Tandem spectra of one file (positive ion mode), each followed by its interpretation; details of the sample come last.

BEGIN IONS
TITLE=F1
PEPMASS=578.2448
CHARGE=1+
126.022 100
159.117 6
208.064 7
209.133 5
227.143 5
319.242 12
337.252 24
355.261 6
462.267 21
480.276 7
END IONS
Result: Composition C26H44NO9S2+; not identified further. Class: Steroids and steroid derivatives. Elutes at 11.1 min.
Peak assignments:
480.276 C26H42NO5S+ (H2O4S lost)
337.252 C24H33O+
319.242 C24H31+
227.143 C16H19O+
209.133 C16H17+
208.064 C7H14NO4S+
159.117 C12H15+
126.022 C2H8NO3S+

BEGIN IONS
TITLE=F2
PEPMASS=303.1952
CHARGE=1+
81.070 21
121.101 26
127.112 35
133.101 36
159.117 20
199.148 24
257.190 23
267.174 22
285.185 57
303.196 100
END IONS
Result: Composition C19H27O3+; not identified further. Elutes at 11.1 min.
Chance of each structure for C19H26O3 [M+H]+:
0.07 CC12CCC3C(CCC4CC(=O)C(=O)CC43C)C1CCC2=O
0.05 formestane, CC12CCC3C(CCC4=C(O)C(=O)CCC43C)C1CCC2=O
0.04 5alpha-androstan-1,3,17-trione, CC12CCC3C(CCC4CC(=O)CC(=O)C43C)C1CCC2=O
0.03 CC12CCC3C(CC(=O)C4CC(=O)CCC43C)C1CC(=O)C2
0.81 none of these
Peak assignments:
303.196 C19H27O3+ (precursor)
285.185 C19H25O2+ (H2O lost)
267.174 C19H23O+ (2 H2O lost)
257.190 C18H25O+ (CH2O2 lost)
199.148 C15H19+
159.117 C12H15+
133.101 C10H13+
127.112 C8H15O+
121.101 C9H13+
81.070 C6H9+

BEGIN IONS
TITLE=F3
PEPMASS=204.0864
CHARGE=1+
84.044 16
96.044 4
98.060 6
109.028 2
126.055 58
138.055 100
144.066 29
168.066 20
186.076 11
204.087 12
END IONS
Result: Composition C8H14NO5+; not identified further. Class: Organooxygen compounds. Elutes at 11.1 min.
Peak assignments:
204.087 C8H14NO5+ (precursor)
186.076 C8H12NO4+ (H2O lost)
168.066 C8H10NO3+ (2 H2O lost)
144.066 C6H10NO3+ (C2H4O2 lost)
138.055 C7H8NO2+ (CH6O3 lost)
126.055 C6H8NO2+ (C2H6O3 lost)
98.060 C5H8NO+
84.044 C4H6NO+

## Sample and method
Source: Homo sapiens
Preparation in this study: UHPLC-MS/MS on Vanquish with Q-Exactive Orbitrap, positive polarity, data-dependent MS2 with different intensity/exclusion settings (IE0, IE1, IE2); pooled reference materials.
Material: meconium
Method: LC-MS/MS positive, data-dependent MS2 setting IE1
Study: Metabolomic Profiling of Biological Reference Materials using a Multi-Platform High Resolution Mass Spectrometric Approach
